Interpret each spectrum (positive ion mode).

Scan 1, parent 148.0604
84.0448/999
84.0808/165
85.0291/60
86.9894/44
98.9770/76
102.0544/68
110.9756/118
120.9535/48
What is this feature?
Main product ions: 102.0544 C4H8NO2+, 85.0291 C4H5O2+, 84.0448 C4H6NO+. [M+H]+ of C5H9NO4: glutamic acid, NC(CCC(=O)O)C(=O)O. Class: Carboxylic acids and derivatives. Estimated probability 0.96. Elutes at 0.2 min.
Ranked candidates for C5H9NO4 [M+H]+: glutamic acid, NC(CCC(=O)O)C(=O)O 0.96 | something else 0.04

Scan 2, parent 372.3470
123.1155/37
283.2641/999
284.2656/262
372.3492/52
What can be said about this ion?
Ion formula C22H46NO3+; adduct and structure open. Estimated probability 0.92. Elutes at 7.6 min.

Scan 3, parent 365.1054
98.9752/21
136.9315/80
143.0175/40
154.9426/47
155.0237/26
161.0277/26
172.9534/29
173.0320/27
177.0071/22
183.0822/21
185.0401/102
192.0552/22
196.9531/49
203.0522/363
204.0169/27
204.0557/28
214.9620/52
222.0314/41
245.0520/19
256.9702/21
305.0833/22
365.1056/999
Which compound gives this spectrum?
Fragments: 305.0833 C10H18NaO9+, 203.0522 C6H12NaO6+, 196.9531 CH2NaO10+, 143.0175 C2H7O7+. Ion formula C12H22NaO11+; adduct and structure open. Estimated probability 0.99. Elutes at 0.2 min.

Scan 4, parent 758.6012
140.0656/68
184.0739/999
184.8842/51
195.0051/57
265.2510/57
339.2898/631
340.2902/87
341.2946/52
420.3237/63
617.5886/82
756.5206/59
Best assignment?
Ion formula C43H85NO7P+; adduct and structure open. Class: Glycerophospholipids. Estimated probability 0.99. Elutes at 9.9 min.

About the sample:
Sample origin: Homo sapiens
Mass spectrometer: maXis
Study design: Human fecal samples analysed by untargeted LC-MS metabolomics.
Preparation in this study: C18 reversed-phase UPLC coupled to Bruker Daltonics maXis Impact QTOF mass spectrometer.
Method: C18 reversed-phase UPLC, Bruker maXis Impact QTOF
Material: feces
Project: ONR - Human- QTOF
